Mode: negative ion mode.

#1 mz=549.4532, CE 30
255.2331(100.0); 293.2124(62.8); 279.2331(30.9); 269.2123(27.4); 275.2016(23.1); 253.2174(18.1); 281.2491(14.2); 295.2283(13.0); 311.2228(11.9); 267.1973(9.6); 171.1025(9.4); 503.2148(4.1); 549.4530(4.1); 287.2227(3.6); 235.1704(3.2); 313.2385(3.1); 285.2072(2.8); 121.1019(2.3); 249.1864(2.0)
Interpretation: The ion is C34H61O5-. Class: Fatty Acyls. Elutes at 577 s.
Assigned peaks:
549.4530 precursor
311.2228 C18H31O4-
295.2283 C18H31O3-
293.2124 C18H29O3-
281.2491 C18H33O2-
279.2331 C18H31O2-
275.2016 C18H27O2-
269.2123 C16H29O3-
267.1973 C16H27O3-
255.2331 C16H31O2-
253.2174 C16H29O2-
171.1025 C9H15O3-

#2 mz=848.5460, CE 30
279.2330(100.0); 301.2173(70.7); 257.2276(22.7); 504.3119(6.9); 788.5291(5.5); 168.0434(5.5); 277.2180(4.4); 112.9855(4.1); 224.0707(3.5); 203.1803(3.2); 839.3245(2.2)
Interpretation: Lipid: PC 18:2_20:5 (C46H78NO8P, [M+HCOO]-). Elutes at 585 s.
Assigned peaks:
504.3119 C25H47NO7P-
301.2173 C20H29O2-
279.2330 C18H31O2-
277.2180 C18H29O2-
257.2276 C19H29-
168.0434 C4H11NO4P-

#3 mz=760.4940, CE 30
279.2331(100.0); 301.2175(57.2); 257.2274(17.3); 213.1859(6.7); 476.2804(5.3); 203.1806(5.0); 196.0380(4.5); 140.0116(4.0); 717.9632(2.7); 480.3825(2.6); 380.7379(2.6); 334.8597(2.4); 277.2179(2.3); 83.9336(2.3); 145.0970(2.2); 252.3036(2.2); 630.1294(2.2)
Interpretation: Lipid: PE 18:2_20:5 (C43H72NO8P, [M-H]-). Chain lengths come from the fragments; sn-positions and double-bond positions are open. Elutes at 581 s.
Assigned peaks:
476.2804 C23H43NO7P-
301.2175 C20H29O2-
279.2331 C18H31O2-
257.2274 C19H29-
213.1859 C13H25O2-
203.1806 C15H23-
196.0380 C5H11NO5P-
140.0116 C2H7NO4P-

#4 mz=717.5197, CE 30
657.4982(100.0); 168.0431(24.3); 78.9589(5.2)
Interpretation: The ion is C38H74N2O8P-. Class: Sphingolipids. Elutes at 568 s.
Assigned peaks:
657.4982 C36H70N2O6P-
168.0431 C4H11NO4P-
78.9589 O3P-

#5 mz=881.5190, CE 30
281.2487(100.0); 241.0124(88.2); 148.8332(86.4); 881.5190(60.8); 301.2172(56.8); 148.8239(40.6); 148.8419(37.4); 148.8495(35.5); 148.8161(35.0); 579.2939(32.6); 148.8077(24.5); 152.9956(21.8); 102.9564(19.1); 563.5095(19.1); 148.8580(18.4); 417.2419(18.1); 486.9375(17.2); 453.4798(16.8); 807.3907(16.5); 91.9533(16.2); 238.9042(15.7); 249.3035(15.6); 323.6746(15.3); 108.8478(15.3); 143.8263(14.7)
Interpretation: Fragments are those of a phosphatidylinositol. Mass fits PI 18:1_20:5, C47H79O13P, as [M-H]-. Elutes at 561 s.
Assigned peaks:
881.5190 precursor
579.2939 C27H48O11P-
301.2172 C20H29O2-
281.2487 C18H33O2-
241.0124 C6H10O8P-
152.9956 C3H6O5P-

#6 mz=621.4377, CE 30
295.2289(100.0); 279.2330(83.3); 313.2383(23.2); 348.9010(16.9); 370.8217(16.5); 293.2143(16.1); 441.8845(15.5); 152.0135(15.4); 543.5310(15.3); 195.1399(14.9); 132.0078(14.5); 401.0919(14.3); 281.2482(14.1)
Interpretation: The ion is C36H61O8-. Elutes at 564 s.
Possible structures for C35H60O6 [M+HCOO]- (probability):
Daucosterol, CCC(CCC(C)C1CCC2C3CC=C4CC(OC5OC(CO)C(O)C(O)C5O)CCC4(C)C3CCC12C)C(C)C 0.13
not listed 0.87
Assigned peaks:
313.2383 C18H33O4-
295.2289 C18H31O3-
281.2482 C18H33O2-
279.2330 C18H31O2-
195.1399 C12H19O2-

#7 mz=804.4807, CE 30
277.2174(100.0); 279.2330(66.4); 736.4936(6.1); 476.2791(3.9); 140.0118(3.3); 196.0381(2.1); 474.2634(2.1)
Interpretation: [M-H+HCOONa]- of PE 36:5, C41H72NO8P. Another ion of the same compound would help confirm this. Elutes at 587 s.
Assigned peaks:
279.2330 C18H31O2-
277.2174 C18H29O2-

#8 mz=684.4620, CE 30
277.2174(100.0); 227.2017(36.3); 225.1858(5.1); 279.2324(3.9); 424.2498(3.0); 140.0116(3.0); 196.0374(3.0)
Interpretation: Head-group and chain ions give phosphatidylethanolamine: PE 14:0_18:3, C37H68NO8P, [M-H]-. Chain lengths come from the fragments; sn-positions and double-bond positions are open. Elutes at 571 s.
Assigned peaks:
277.2174 C18H29O2-
227.2017 C14H27O2-
225.1858 C14H25O2-

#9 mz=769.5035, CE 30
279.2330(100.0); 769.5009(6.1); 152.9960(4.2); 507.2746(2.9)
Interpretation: Fragments are those of a phosphatidylglycerol (or its isomer BMP). Mass fits PG 18:2_18:2, C42H75O10P, as [M-H]-. Elutes at 575 s.
Assigned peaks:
769.5009 precursor
279.2330 C18H31O2-
152.9960 C3H6O5P-

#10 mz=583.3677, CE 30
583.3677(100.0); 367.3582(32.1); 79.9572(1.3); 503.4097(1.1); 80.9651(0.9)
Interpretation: Likely formula C32H56O7S ([M-H]-, ion C32H55O7S-). Elutes at 582 s.
Possible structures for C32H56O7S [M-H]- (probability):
CCCCCCCCCCCCCCCCCCCCCCCC(=O)OCCc1ccc(O)c(OS(=O)(=O)O)c1 (in silico) 0.11
CCCCCCCCCCCCCCCCCCCCCCCC(=O)OCCc1ccc(OS(=O)(=O)O)c(O)c1 (in silico) 0.03
not listed 0.86
Assigned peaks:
583.3677 precursor
367.3582 C24H47O2-

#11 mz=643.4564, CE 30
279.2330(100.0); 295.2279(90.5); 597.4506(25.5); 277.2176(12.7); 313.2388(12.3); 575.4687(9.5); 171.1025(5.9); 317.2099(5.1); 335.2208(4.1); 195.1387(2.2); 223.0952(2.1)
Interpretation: The ion is C37H64NaO7-. Class: Fatty Acyls. Another ion of the same compound would help confirm this. Elutes at 569 s.
Assigned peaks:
597.4506 C36H62NaO5-
335.2208 C18H32NaO4-
317.2099 C18H30NaO3-
313.2388 C18H33O4-
295.2279 C18H31O3-
279.2330 C18H31O2-
277.2176 C18H29O2-
171.1025 C9H15O3-

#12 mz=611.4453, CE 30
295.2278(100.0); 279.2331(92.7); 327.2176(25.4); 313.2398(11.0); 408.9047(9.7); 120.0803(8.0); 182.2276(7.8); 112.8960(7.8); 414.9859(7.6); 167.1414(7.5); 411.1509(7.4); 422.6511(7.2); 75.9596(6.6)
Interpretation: Likely formula C36H64O5 ([M+Cl]-, ion C36H64ClO5-). Class: Fatty Acyls. Another ion of the same compound would help confirm this. Elutes at 568 s.
Assigned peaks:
327.2176 C18H31O5-
313.2398 C18H33O4-
295.2278 C18H31O3-
279.2331 C18H31O2-

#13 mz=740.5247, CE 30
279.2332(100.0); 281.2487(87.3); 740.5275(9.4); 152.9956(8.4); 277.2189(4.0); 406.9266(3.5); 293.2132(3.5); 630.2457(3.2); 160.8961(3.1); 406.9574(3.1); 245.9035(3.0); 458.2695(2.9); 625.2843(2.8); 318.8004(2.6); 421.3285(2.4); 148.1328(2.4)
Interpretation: Likely formula C41H76NO8P ([M-H]-, ion C41H75NO8P-). Class: Glycerophospholipids. Elutes at 573 s.
Assigned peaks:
740.5275 precursor
281.2487 C18H33O2-
279.2332 C18H31O2-
152.9956 C3H6O5P-

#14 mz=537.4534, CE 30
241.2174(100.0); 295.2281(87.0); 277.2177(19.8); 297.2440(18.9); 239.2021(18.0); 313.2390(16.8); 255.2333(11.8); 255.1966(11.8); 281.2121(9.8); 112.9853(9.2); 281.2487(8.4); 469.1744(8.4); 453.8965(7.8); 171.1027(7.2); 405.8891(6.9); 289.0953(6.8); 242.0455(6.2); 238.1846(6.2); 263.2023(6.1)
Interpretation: The ion is C33H61O5-. Class: Fatty Acyls. Elutes at 581 s.
Assigned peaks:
313.2390 C18H33O4-
297.2440 C18H33O3-
295.2281 C18H31O3-
281.2487 C18H33O2-
281.2121 C17H29O3-
277.2177 C18H29O2-
263.2023 C17H27O2-
255.2333 C16H31O2-
255.1966 C15H27O3-
241.2174 C15H29O2-
239.2021 C15H27O2-
171.1027 C9H15O3-

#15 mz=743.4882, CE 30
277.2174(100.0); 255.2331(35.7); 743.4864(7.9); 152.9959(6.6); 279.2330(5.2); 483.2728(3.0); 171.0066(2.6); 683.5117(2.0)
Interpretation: Head-group and chain ions give phosphatidylglycerol (or its isomer BMP): PG 16:0_18:3, C40H73O10P, [M-H]-. Elutes at 573 s.
Assigned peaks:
743.4864 precursor
279.2330 C18H31O2-
277.2174 C18H29O2-
255.2331 C16H31O2-
152.9959 C3H6O5P-

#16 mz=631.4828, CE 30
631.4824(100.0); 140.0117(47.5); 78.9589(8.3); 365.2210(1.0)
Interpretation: [M-H]- of PE-Cer 32:1;O2, C34H69N2O6P. Elutes at 587 s.
Assigned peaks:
631.4824 precursor
140.0117 C2H7NO4P-
78.9589 O3P-

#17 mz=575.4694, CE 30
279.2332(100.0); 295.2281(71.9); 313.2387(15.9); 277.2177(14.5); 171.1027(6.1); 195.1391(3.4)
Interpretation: The ion is C36H63O5-. Class: Fatty Acyls. Elutes at 569 s.
Assigned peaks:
313.2387 C18H33O4-
295.2281 C18H31O3-
279.2332 C18H31O2-
277.2177 C18H29O2-
171.1027 C9H15O3-

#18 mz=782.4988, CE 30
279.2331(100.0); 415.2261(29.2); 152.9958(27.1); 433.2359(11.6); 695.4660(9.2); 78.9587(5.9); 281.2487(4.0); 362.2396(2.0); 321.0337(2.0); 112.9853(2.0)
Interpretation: Head-group and chain ions give phosphatidylserine: PS 18:2_18:2, C42H74NO10P, [M-H]-. Double-bond positions are not determined. Elutes at 573 s.
Assigned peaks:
695.4660 C39H68O8P-
433.2359 C21H38O7P-
279.2331 C18H31O2-
152.9958 C3H6O5P-
78.9587 O3P-

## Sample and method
Organism: Helicoverpa armigera
Acquired on: Thermo Fusion Tribrid Orbitrap
This injection: material: whole larvae; treatment: artificial diet (control); method: negative mode; time: mid response (12-24 h); medium: artificial diet; sample source: Mid
Dataset: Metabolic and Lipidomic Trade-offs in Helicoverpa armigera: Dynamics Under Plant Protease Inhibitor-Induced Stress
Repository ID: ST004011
